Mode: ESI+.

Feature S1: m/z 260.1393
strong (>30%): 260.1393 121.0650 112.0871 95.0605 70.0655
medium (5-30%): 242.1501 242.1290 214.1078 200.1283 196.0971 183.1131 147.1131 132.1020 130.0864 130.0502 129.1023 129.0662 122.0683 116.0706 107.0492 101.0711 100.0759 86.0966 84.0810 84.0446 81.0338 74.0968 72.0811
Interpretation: Ion C14H18N3O2+, likely [M+H]+ of C14H17N3O2; structure open. (p = 0.96). It comes off at 0.8 min.
Chance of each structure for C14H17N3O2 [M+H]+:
O=C(CCc1ccccc1O)NCCc1cnc[nH]1 (0.18)
not listed (0.82)

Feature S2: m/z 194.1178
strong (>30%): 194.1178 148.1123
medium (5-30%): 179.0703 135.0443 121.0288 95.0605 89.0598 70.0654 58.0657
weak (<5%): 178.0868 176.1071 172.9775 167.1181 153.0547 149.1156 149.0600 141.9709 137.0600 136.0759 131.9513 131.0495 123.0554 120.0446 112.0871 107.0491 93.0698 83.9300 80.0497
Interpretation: Ion C11H16NO2+, likely [M+H]+ of C11H15NO2; structure open. (p = 0.94). It comes off at 0.7 min.

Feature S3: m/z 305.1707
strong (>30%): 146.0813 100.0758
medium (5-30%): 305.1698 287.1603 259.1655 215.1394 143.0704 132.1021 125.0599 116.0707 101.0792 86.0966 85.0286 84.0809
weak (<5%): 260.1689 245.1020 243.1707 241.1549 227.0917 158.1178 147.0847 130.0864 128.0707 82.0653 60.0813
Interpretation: Ion C13H25N2O6+, likely [M+H]+ of C13H24N2O6; structure open. Likely class: Carboxylic acids and derivatives. (p = 1.00). It comes off at 1.0 min.

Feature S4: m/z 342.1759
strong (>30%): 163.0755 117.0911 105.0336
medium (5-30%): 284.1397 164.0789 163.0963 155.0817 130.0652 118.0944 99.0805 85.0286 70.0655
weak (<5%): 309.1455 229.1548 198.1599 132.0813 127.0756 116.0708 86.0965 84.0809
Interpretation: Composition C13H28NO9+; not identified further. (p = 0.98). It comes off at 1.0 min.

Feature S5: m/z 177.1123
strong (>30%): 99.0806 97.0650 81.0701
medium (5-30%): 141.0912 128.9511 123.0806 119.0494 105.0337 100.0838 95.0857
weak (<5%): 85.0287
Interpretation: Main product ions: 141.0912 C8H13O2+, 123.0806 C8H11O+, 99.0806 C6H11O+, 97.0650 C6H9O+, 95.0857 C7H11+, 81.0701 C6H9+. Ion C8H17O4+, likely [M+H]+ of C8H16O4; structure open. (p = 0.95). It comes off at 1.0 min.

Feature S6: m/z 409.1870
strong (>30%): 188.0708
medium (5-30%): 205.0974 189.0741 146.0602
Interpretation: Composition C22H25N4O4+; not identified further. (p = 0.99). It comes off at 1.0 min.
Chance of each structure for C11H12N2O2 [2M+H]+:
Tryptophan, NC(Cc1c[nH]c2ccccc12)C(=O)O (0.30)
not listed (0.70)

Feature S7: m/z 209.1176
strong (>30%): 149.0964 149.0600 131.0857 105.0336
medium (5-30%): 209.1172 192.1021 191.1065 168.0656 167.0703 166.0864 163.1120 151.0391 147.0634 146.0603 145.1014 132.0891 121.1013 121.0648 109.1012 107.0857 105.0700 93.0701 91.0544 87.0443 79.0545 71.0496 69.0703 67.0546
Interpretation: Composition C12H17O3+; not identified further. (p = 0.99). It comes off at 0.9 min.

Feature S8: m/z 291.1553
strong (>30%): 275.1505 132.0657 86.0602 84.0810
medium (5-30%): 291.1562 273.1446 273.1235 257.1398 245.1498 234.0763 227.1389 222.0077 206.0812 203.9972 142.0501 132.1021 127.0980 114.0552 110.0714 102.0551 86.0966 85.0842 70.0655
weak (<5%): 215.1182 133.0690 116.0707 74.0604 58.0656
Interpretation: Ion C12H23N2O6+, likely [M+H]+ of C12H22N2O6; structure open. Likely class: Carboxylic acids and derivatives. (p = 1.00). It comes off at 0.7 min.

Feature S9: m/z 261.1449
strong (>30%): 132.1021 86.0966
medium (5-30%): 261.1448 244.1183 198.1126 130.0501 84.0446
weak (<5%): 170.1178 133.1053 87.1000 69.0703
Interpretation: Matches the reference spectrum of gamma-Glutamylleucine. Formula C11H20N2O5, ion [M+H]+, structure CC(C)CC(N=C(O)CCC(N)C(=O)O)C(=O)O. Stereochemistry is not determined. (Carboxylic acids and derivatives). It comes off at 1.0 min.

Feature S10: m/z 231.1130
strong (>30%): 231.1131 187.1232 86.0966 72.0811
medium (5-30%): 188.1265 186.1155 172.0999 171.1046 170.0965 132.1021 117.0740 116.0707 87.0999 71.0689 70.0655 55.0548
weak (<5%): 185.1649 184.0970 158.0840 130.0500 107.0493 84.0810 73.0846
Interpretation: Assigned ions: 187.1232 C12H15N2+, 116.0707 C5H10NO2+, 72.0811 C4H10N+, 70.0655 C4H8N+. Composition C13H15N2O2+; not identified further. (p = 0.96). It comes off at 0.8 min.

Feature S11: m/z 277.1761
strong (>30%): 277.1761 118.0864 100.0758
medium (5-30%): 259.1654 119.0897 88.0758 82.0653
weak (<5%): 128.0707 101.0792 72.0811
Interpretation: Fragments: 259.1654 C12H23N2O4+, 118.0864 C5H12NO2+, 100.0758 C5H10NO+, 88.0758 C4H10NO+, 82.0653 C5H8N+, 72.0811 C4H10N+. Ion C12H25N2O5+, likely [M+H]+ of C12H24N2O5; structure open. Likely class: Carboxylic acids and derivatives. (p = 1.00). It comes off at 0.8 min.

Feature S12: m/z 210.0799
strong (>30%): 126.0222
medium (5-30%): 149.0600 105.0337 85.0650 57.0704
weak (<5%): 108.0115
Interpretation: Ion C7H16NO4S+, likely [M+H]+ of C7H15NO4S; structure open. Likely class: Fatty Acyls. (p = 0.99). It comes off at 0.7 min.

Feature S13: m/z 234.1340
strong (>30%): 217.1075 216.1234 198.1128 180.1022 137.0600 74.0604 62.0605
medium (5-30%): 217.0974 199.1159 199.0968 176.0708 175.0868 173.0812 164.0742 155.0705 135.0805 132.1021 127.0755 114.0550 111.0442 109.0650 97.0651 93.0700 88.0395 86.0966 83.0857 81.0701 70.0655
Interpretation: Fragments: 216.1234 C10H18NO4+, 198.1128 C10H16NO3+, 137.0600 C8H9O2+. Ion C10H20NO5+, likely [M+H]+ of C10H19NO5; structure open. (p = 0.91). It comes off at 0.9 min.

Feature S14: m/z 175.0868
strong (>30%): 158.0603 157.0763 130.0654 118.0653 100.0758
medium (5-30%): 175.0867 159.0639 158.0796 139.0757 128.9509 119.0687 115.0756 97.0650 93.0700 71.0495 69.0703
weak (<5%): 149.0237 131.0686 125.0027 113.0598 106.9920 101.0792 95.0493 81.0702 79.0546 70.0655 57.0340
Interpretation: Assigned ions: 158.0603 C10H8NO+, 157.0763 C10H9N2+, 130.0654 C9H8N+, 118.0653 C8H8N+, 97.0650 C6H9O+, 93.0700 C7H9+. Composition C10H11N2O+; not identified further. (p = 0.94). It comes off at 0.9 min.

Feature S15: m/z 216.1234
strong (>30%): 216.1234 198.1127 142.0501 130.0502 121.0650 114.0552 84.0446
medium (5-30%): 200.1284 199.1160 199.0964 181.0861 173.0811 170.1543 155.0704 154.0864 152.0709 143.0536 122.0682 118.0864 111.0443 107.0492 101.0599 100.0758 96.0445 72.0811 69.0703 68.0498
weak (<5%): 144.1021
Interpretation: Ion C10H18NO4+, likely [M+H]+ of C10H17NO4; structure open. (p = 0.96). It comes off at 0.9 min.
Chance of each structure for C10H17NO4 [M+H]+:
CC(C)(O)CCN1C(=O)CCC1C(=O)O (0.42)
not listed (0.58)

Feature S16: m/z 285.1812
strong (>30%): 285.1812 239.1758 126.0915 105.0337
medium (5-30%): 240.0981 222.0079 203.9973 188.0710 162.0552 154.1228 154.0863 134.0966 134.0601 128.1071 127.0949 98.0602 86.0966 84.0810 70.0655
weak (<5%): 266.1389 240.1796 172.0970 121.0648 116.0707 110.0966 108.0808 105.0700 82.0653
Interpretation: Composition C14H25N2O4+; not identified further. (p = 0.92). It comes off at 0.8 min.

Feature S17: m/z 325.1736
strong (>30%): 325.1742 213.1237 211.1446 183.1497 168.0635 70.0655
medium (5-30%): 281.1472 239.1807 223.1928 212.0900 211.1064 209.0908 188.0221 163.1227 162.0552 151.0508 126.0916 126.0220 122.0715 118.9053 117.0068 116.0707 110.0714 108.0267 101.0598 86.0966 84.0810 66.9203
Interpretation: Ion C14H26N2NaO5+, likely [M+Na]+ of C14H26N2O5; structure open. Another ion of the same compound would help confirm this. (p = 0.90). It comes off at 0.8 min.

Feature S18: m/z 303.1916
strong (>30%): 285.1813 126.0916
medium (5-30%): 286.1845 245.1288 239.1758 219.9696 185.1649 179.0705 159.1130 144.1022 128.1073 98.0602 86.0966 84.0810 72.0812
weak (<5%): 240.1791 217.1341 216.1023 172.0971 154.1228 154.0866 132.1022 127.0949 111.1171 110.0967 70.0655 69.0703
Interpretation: Assigned ions: 285.1813 C14H25N2O4+, 126.0916 C7H12NO+. Ion C14H27N2O5+, likely [M+H]+ of C14H26N2O5; structure open. Likely class: Carboxylic acids and derivatives. (p = 0.97). It comes off at 0.8 min.

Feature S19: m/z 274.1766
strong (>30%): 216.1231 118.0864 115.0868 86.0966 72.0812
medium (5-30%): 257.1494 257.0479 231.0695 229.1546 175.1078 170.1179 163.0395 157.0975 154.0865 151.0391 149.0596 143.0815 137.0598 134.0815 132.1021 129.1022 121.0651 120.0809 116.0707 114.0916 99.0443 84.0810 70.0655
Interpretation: Tentative composition C12H24N3O4+. (p = 0.55). It comes off at 1.0 min.
Chance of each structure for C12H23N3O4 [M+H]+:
Ala-Ala-Leu, CC(C)CC(NC(=O)C(C)NC(=O)C(C)N)C(=O)O (0.14)
Ala-Ala-Ile, CCC(C)C(NC(=O)C(C)NC(=O)C(C)N)C(=O)O (0.03)
not listed (0.83)

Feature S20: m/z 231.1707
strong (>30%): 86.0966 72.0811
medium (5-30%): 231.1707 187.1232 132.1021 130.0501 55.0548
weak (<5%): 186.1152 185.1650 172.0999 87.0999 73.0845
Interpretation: Tentative: ValylIsoleucine (C11H22N2O3, [M+H]+), CCC(C)C(NC(=O)C(N)C(C)C)C(=O)O, or a close isomer. It comes off at 0.8 min.

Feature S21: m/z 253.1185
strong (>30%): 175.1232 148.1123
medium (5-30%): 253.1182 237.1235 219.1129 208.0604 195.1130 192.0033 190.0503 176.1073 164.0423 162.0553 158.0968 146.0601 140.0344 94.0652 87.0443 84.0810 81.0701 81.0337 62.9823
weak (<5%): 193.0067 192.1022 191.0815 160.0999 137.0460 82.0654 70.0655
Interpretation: Tentative composition C12H17N2O4+. (p = 0.81). It comes off at 0.8 min.

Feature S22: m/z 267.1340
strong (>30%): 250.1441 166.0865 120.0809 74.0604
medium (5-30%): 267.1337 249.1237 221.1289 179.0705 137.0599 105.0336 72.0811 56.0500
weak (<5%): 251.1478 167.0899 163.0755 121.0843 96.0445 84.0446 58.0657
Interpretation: Tentative: H-Thr-Phe-OH (C13H18N2O4, [M+H]+), CC(O)C(N)C(=O)NC(Cc1ccccc1)C(=O)O, or a close isomer. It comes off at 1.0 min.

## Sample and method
Organism: Mus musculus
Instrument: Q Exactive
Material: feces
Method: C18 positive mode DDA Q Exactive
Data set: Maternal Infant Mouse Antibiotics
